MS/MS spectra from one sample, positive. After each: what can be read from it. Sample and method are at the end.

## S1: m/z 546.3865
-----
87.0443,10 <C4H7O2+>
89.0599,81 <C4H9O2+>
90.0633,4
107.0705,2
117.0911,3
131.0705,4 <C6H11O3+>
133.0861,100 <C6H13O3+>
134.0894,7
140.0684,2
175.0966,4
175.1328,1
177.1124,9 <C8H17O4+>
221.1386,8 <C10H21O5+>
236.1489,2
239.1490,4
279.1801,4
297.1889,2
447.3461,2
529.3553,1
-----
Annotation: Ion C25H56NO11+, likely [M+NH4]+ of C25H52O11; structure open. Confidence 0.96. Observed at 3.2 min.
Possible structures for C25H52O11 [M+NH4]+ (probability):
CC(CO)OCC(C)OCC(C)OCC(C)OCC(C)OCCOCCOCCOCCOCCO (in silico): 11%
CC(O)COC(C)COC(C)COC(C)COC(C)COCCOCCOCCOCCOCCO (in silico): 5%
not listed: 84%

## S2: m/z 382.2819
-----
75.0445,2
81.0708,1
87.0450,2
87.0807,2
89.0604,1
97.0649,15 <C6H9O+>
98.0693,1
99.0806,4
101.0963,4 <C6H13O+>
103.0754,3
115.0755,100 <C6H11O2+>
116.0788,7
117.0911,72 <C6H13O2+>
118.0944,3
131.0704,16 <C6H11O3+>
132.0739,2
133.0875,1
155.1089,1
157.1247,1
173.1174,7 <C9H17O3+>
175.1331,25 <C9H19O3+>
176.1393,2
193.1464,1
231.1590,8
232.1663,1
233.1750,7 <C12H25O4+>
251.1850,3
347.1914,1
367.2693,8
-----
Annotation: Ion C18H40NO7+, likely [M+NH4]+ of C18H36O7; structure open. Confidence 0.97. Observed at 3.2 min.
Possible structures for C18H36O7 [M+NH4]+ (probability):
CC(O)COC(C)COC(C)COC(C)COC(C)COCC1CO1 (in silico): 7%
CC(O)COC(C)COCC(C)OCC(C)OCC1COC(C)(C)O1: 4%
CC(=O)COCC(C)OCC(C)OCC(C)OCC(C)OCC(C)O (in silico): 3%
not listed: 86%

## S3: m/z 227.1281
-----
79.0545,12 <C6H7+>
81.0701,14 <C6H9+>
83.0500,3
83.0858,8 <C6H11+>
84.9605,4
90.9775,4
91.0543,4 <C7H7+>
93.0700,19 <C7H9+>
95.0492,4 <C6H7O+>
95.0856,36 <C7H11+>
97.0294,3
99.0441,5 <C5H7O2+>
105.0701,5 <C8H9+>
107.0492,7 <C7H7O+>
107.0856,25 <C8H11+>
109.1013,18 <C8H13+>
117.0713,5
119.0857,9 <C9H11+>
121.0649,6 <C8H9O+>
121.1013,17 <C9H13+>
125.0613,4
133.1011,5 <C10H13+ (C2H6O4 lost)>
135.1169,61 <C10H15+ (C2H4O4 lost)>
136.1203,11
139.0755,4 <C8H11O2+ (C4H8O2 lost)>
145.1014,31 <C11H13+ (CH6O4 lost)>
146.1065,5
149.1346,4
162.0100,3
163.1119,100 <C11H15O+ (CH2O2 + H2O lost)>
163.9402,5
164.1153,15
170.0809,5
181.1224,18 <C11H17O2+ (CH2O2 lost)>
209.1206,5
227.1280,95 <C12H19O4+ precursor>
-----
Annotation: Ion C12H19O4+, likely [M+H]+ of C12H18O4; structure open. Confidence 0.91. Observed at 3.3 min.

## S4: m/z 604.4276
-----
87.0442,9 <C4H7O2+>
89.0598,86 <C4H9O2+>
90.0632,4
103.0761,1
117.0923,3
131.0704,4
133.0860,100 <C6H13O3+>
134.0892,6
140.0696,1
175.0970,4
175.1343,1
177.1120,10 <C8H17O4+>
221.1386,9 <C10H21O5+>
239.1488,4 <C10H23O6+>
279.1790,4
280.1866,1
297.1948,2
447.3547,3
-----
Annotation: Ion C28H62NO12+, likely [M+NH4]+ of C28H58O12; structure open. Confidence 0.93. Observed at 3.5 min.
Possible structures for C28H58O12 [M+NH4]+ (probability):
CC(CO)OCC(C)OCC(C)OCC(C)OCC(C)OCC(C)OCCOCCOCCOCCOCCO (in silico): 9%
CC(O)COC(C)COC(C)COC(C)COC(C)COC(C)COCCOCCOCCOCCOCCO (in silico): 4%
not listed: 87%

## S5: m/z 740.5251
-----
79.0510,2
79.0551,11 <C6H7+>
81.0701,44 <C6H9+>
83.0865,10 <C6H11+>
91.0550,8 <C7H7+>
93.0699,13 <C7H9+>
95.0855,43 <C7H11+>
97.1019,6 <C7H13+>
105.0711,8 <C8H9+>
107.0801,2
107.0868,11 <C8H11+>
109.0653,2
109.1025,17 <C8H13+>
119.0863,4
121.1026,11 <C9H13+>
123.1183,12
133.1028,8
135.1181,4
137.1338,3
147.1180,3
151.1500,2
153.1294,3
161.1338,6 <C12H17+>
163.1497,4
175.1501,2
263.2413,9
300.1572,2
306.2786,17 <C20H36NO+>
307.2844,2
318.2425,2
337.2793,9
432.3859,2
447.3539,3
599.5031,100 <C39H67O4+>
600.5078,60 <C35H71NO4P+>
601.5134,15
-----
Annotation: Fragments are those of a phosphatidylethanolamine. Mass fits PE 36:4, C41H74NO8P, as [M+H]+. Observed at 3.6 min.

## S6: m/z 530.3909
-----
87.0442,5 <C4H7O2+>
89.0598,100 <C4H9O2+>
90.0631,4
101.0608,1
103.0766,1
107.0704,2
107.0867,1
115.0765,1
117.0911,5 <C6H13O2+>
129.0924,1
133.0862,2
147.1016,39 <C7H15O3+>
148.1069,3
175.1354,2
205.1435,14 <C10H21O4+>
206.1501,1
251.1884,1
263.1893,1
447.3469,4
448.3595,1
513.3723,1
-----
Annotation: Ion C25H56NO10+, likely [M+NH4]+ of C25H52O10; structure open. Confidence 0.94. Observed at 3.6 min.
Possible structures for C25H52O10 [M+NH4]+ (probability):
CC(CO)OCC(C)OCC(C)OCC(C)OCC(C)OCC(C)OCC(C)OCCOCCO (in silico): 8%
COCC(O)COC(C)COC(C)COC(C)COC(C)COC(C)COC(C)COC(C)CO: 3%
not listed: 89%

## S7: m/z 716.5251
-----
79.0551,6 <C6H7+>
81.0701,39 <C6H9+>
83.0864,12 <C6H11+>
85.1020,11 <C6H13+>
91.0549,5 <C7H7+>
91.0689,3
93.0709,11 <C7H9+>
95.0856,40 <C7H11+>
97.1021,4
99.0816,3
105.0706,2
107.0864,4
109.1023,18 <C8H13+>
119.0860,3
121.1019,4
123.1183,13
137.0610,3
151.0778,2
190.0015,2
211.0918,3
239.2405,4
264.2360,3
275.9495,3
282.2820,3
371.2176,3
447.3598,5 <C25H52O4P+>
575.5043,100 <C37H67O4+>
576.5065,57
577.5258,15
600.5223,3
-----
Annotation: Fragments are those of a phosphatidylethanolamine. Mass fits PE 34:2, C39H74NO8P, as [M+H]+. Observed at 3.7 min.

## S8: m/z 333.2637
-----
79.0544,10 <C6H7+>
81.0700,60 <C6H9+>
83.0856,11 <C6H11+>
85.0648,6 <C5H9O+>
91.0541,5 <C7H7+>
93.0699,17 <C7H9+>
95.0855,71 <C7H11+>
96.0889,6
97.0647,6 <C6H9O+>
97.1012,11 <C7H13+>
105.0698,7 <C8H9+>
107.0855,16 <C8H11+>
109.1012,46 <C8H13+>
110.1045,5
119.0855,10 <C9H11+>
121.1011,23 <C9H13+>
123.1168,25 <C9H15+>
131.0855,7 <C10H11+>
133.1011,11 <C10H13+>
135.1168,20 <C10H15+>
137.1324,12 <C10H17+>
145.1012,7 <C11H13+>
147.1168,14 <C11H15+>
149.1325,11 <C11H17+>
159.1169,7 <C12H15+>
161.1325,13 <C12H17+>
165.1273,6 <C11H17O+>
173.1326,8 <C13H17+>
179.1429,5 <C12H19O+>
187.1479,7
243.2106,15 <C18H27+ (H10O5 lost)>
261.2209,36 <C18H29O+ (H8O4 lost)>
262.2242,8
279.2313,100 <C18H31O2+ (3 H2O lost)>
280.2347,26
297.2418,10 <C18H33O3+ (2 H2O lost)>
-----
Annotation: Ion C18H37O5+, likely [M+H]+ of C18H36O5; structure open. Confidence 0.93. Observed at 3.7 min.

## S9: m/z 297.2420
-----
79.0544,12 <C6H7+>
81.0700,61 <C6H9+>
83.0857,10 <C6H11+>
84.9598,6
85.0648,6 <C5H9O+>
93.0699,19 <C7H9+>
95.0856,65 <C7H11+>
97.0648,8 <C6H9O+>
97.1013,11 <C7H13+>
105.0700,7 <C8H9+>
107.0855,16 <C8H11+>
109.1012,44 <C8H13+>
119.0855,9 <C9H11+>
121.1013,22 <C9H13+>
123.1168,25 <C9H15+>
131.0872,7
133.1011,10 <C10H13+>
135.1168,19 <C10H15+>
137.1324,11 <C10H17+>
145.1014,7 <C11H13+>
147.1169,13 <C11H15+>
149.1325,8 <C11H17+>
159.1189,6
161.1326,12 <C12H17+>
173.1323,9
187.1478,6
204.9335,6
232.9283,28
243.2109,13 <C18H27+ (3 H2O lost)>
250.9385,16
261.2208,31 <C18H29O+ (2 H2O lost)>
262.2245,7
279.2019,5
279.2314,100 <C18H31O2+ (H2O lost)>
280.2350,25
297.2414,12 <C18H33O3+ precursor>
-----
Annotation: Ion formula C18H33O3+; adduct and structure open. Confidence 1.00. Observed at 3.7 min.

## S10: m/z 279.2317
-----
79.0551,11 <C6H7+>
81.0701,76 <C6H9+>
83.0857,15 <C6H11+>
85.0656,10 <C5H9O+>
93.0700,23 <C7H9+>
95.0855,85 <C7H11+>
97.0657,9 <C6H9O+>
97.1021,9 <C7H13+>
105.0699,16 <C8H9+>
107.0856,22 <C8H11+>
109.1012,49 <C8H13+>
111.0817,9 <C7H11O+>
119.0855,15 <C9H11+>
121.1011,36 <C9H13+>
123.0816,11 <C8H11O+>
123.1168,31 <C9H15+>
131.0871,13
133.1013,18 <C10H13+>
135.1166,24 <C10H15+>
137.1325,15 <C10H17+>
145.1015,12 <C11H13+>
147.1171,19 <C11H15+>
149.0253,9
149.1328,13 <C11H17+>
159.1189,10
161.1345,16
173.1328,14
187.1512,10
217.1259,9
235.1003,9
239.1107,11
243.2106,15 <C18H27+ (2 H2O lost)>
261.2209,34 <C18H29O+ (H2O lost)>
262.2290,10
263.1683,9
279.2313,100 <C18H31O2+ precursor>
-----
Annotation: Ion formula C18H31O2+; adduct and structure open. Confidence 1.00. Observed at 3.7 min.

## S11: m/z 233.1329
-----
84.9605,3
88.0224,3
91.0543,48 <C7H7+>
92.0585,6
93.0707,6 <C7H9+>
95.0866,5 <C7H11+>
105.0699,26 <C8H9+>
107.0867,6 <C8H11+>
109.0294,7
117.0699,21 <C9H9+>
119.0860,4 <C9H11+>
121.1024,5
123.0816,3
133.1020,4 <C10H13+>
145.1028,3
147.0820,3
147.1181,3
155.0875,11
159.1188,6
170.9594,5
173.0984,3
173.1341,5
175.0772,3
175.1144,5
175.1508,2
178.0797,3
187.1508,6
189.1292,3
191.0855,15 <C15H11+ (C3H6 lost)>
204.0957,3
205.1011,12 <C16H13+ (C2H4 lost)>
215.1100,5
215.1463,3
217.1615,3
218.1090,17
233.1331,100 <C18H17+ precursor>
-----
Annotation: Ion formula C18H17+; adduct and structure open. Confidence 1.00. Observed at 3.8 min.

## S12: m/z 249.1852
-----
79.0545,37 <C6H7+>
81.0700,31 <C6H9+>
83.0864,12 <C6H11+>
91.0552,14 <C7H7+>
93.0699,49 <C7H9+>
95.0856,40 <C7H11+>
105.0709,14 <C8H9+>
107.0856,52 <C8H11+>
109.1022,15 <C8H13+>
119.0858,23 <C9H11+>
121.1012,84 <C9H13+>
122.1060,11
131.0854,16 <C10H11+>
133.1014,24 <C10H13+>
135.1168,34 <C10H15+>
137.0959,18 <C9H13O+>
145.1033,13
147.1169,16 <C11H15+>
149.0980,15
153.0932,17
187.1504,10
190.1133,11
191.1098,11
199.1165,20
203.1461,16
205.1622,11
208.1248,16
213.1671,12
217.0861,37
217.1277,22
231.1384,20
231.1745,20 <C16H23O+ (H2O lost)>
233.1535,26 <C15H21O2+ (CH4 lost)>
235.0965,49
236.1030,11
249.1848,100 <C16H25O2+ precursor>
-----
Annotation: Ion formula C16H25O2+; adduct and structure open. Confidence 0.99. Observed at 3.8 min.

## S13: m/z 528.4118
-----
81.0706,2
86.0973,3
87.0446,3
89.0607,7 <C4H9O2+>
95.0864,2
97.0658,5 <C6H9O+>
99.0813,2
101.0966,2
102.0684,2
103.0762,3
109.1022,2
115.0756,16 <C6H11O2+>
117.0910,100 <C6H13O2+>
118.0957,6
119.0865,2
121.1021,3
123.1179,2
133.0873,3
133.1019,2
140.0682,11
147.1187,2
149.0978,2
159.1186,2
161.1193,2
175.1330,43 <C9H19O3+>
176.1389,6
191.1093,2
207.1382,2
233.1750,13 <C12H25O4+>
236.1511,2
251.1884,2
291.2198,2
331.1969,1
447.3461,10
483.3629,7
484.3620,2
-----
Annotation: Ion C26H58NO9+, likely [M+NH4]+ of C26H54O9; structure open. Likely class: Organooxygen compounds. Confidence 0.94. Observed at 3.8 min.
Possible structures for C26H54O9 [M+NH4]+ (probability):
CCOC(C)COC(C)COC(C)COC(C)COC(C)COC(C)COC(C)COC(C)CO: 24%
CCOCC(C)OCC(C)OCC(C)OCC(C)OCC(C)OCC(C)OCC(C)OCC(C)O: 17%
not listed: 59%

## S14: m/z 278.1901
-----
80.9489,2
81.0707,1
84.0817,6 <C5H10N+>
91.0543,29 <C7H7+>
92.0586,3
95.0864,2 <C7H11+>
105.0699,28 <C8H9+>
106.0744,2
107.0867,1
109.1026,1
117.0699,21 <C9H9+>
118.0748,2
119.0860,1
121.1025,1
129.0702,3 <C10H9+>
147.0460,2
149.0233,3
155.0855,6 <C12H11+>
159.1179,1
173.1342,1
178.0776,3
179.0853,3 <C14H11+ (C6H13N lost)>
191.0855,14 <C15H11+ (C5H13N lost)>
192.0894,3
193.1035,2
203.0888,1
204.0959,2
205.1012,6 <C16H13+ (C4H11N lost)>
218.1126,6
219.0607,2
219.1414,1
233.1108,2
233.1325,37 <C18H17+ (C2H7N lost)>
234.1360,10
261.1516,2
278.1899,100 <C20H24N+ precursor>
-----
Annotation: Ion formula C20H24N+; adduct and structure open. Confidence 1.00. Observed at 3.9 min.

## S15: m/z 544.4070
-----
81.0707,2
97.0657,1
101.0608,9 <C5H9O2+>
103.0754,100 <C5H11O2+>
104.0799,6
115.0754,4
117.0911,11 <C6H13O2+>
135.0814,1
140.0695,2
161.1172,38 <C8H17O3+>
162.1227,3
175.1330,5 <C9H19O3+>
219.1591,8 <C11H23O4+>
277.2050,2
447.3463,7
448.3590,3
-----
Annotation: Ion C26H58NO10+, likely [M+NH4]+ of C26H54O10; structure open. Confidence 0.97. Observed at 3.9 min.
Possible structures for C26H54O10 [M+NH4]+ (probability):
CC(O)COC(C)COC(C)COC(C)COC(C)COC(C)COC(C)COC(C)COCCO (in silico): 13%
CC(CO)OCC(C)OCC(C)OCC(C)OCC(C)OCC(C)OCC(C)OCC(C)OCCO (in silico): 8%
not listed: 79%

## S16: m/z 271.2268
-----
79.0544,14 <C6H7+>
81.0701,83 <C6H9+>
83.0857,80 <C6H11+>
91.0543,16
93.0700,33 <C7H9+>
95.0856,97 <C7H11+>
97.0648,20 <C6H9O+>
97.1012,100 <C7H13+>
105.0699,20
107.0856,31 <C8H11+>
109.1012,51 <C8H13+>
111.0805,13 <C7H11O+>
111.1169,44 <C8H15+>
119.0855,31
121.1013,67 <C9H13+>
123.1183,24
125.0962,13 <C8H13O+>
133.1012,44 <C10H13+>
135.1169,66 <C10H15+>
137.0966,17 <C9H13O+>
137.1325,18 <C10H17+>
139.1118,19 <C9H15O+>
147.1168,38 <C11H15+>
149.1347,14
151.1119,16
151.1483,16 <C11H19+>
153.1274,17 <C10H17O+>
161.1326,40
165.1275,20
175.1483,17 <C13H19+ (C3H12O3 lost)>
179.1434,13
217.1953,78 <C16H25+ (3 H2O lost)>
218.1987,14
235.2056,60 <C16H27O+ (2 H2O lost)>
236.2095,13
253.2161,26 <C16H29O2+ (H2O lost)>
-----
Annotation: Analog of 12-Hydroxy lauric acid (O=C(O)CCCCCCCCCCCO); mass difference +54.0470, +C4H6. Likely C16H30O3, observed as [M+H]+. The link is tentative. Observed at 3.9 min.

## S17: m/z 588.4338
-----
87.0441,4
89.0598,100 <C4H9O2+>
90.0630,5
101.0606,1
103.0763,1
107.0715,2
117.0909,6 <C6H13O2+>
140.0697,1
147.1016,37 <C7H15O3+>
148.1048,3
175.1333,2
205.1436,13 <C10H21O4+>
206.1501,1
263.1888,2
447.3458,4
-----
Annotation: Ion C28H62NO11+, likely [M+NH4]+ of C28H58O11; structure open. Confidence 0.96. Observed at 3.9 min.
Possible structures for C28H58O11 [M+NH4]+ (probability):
CC(CO)OCC(C)OCC(C)OCC(C)OCC(C)OCC(C)OCC(C)OCC(C)OCCOCCO (in silico): 19%
CC(O)COC(C)COC(C)COC(C)COC(C)COC(C)COC(C)COC(C)COCCOCCO (in silico): 3%
not listed: 78%

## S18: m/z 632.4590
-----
87.0449,3
89.0598,53 <C4H9O2+>
90.0640,2
101.0606,1
103.0753,3
105.0923,2
117.0911,4
131.0719,1
133.0859,100 <C6H13O3+>
134.0893,7
140.0698,2
175.1352,2
191.1277,16 <C9H19O4+>
192.1320,2
209.1409,2
249.1737,3
447.3541,2
-----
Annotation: Ion C30H66NO12+, likely [M+NH4]+ of C30H62O12; structure open. Likely class: Organooxygen compounds. Confidence 0.90. Observed at 4.0 min.
Possible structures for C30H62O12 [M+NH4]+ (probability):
CC(CO)OCC(C)OCC(C)OCC(C)OCC(C)OCC(C)OCC(C)OCC(C)OCCOCCOCCO (in silico): 10%
not listed: 90%

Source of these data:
Organism or sample type: Zea mays
Instrument: Q-Exactive
Preparation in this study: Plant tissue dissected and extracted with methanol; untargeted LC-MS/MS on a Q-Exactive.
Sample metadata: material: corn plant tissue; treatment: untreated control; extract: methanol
Study: Corn-Bacillus Interaction V
Accession: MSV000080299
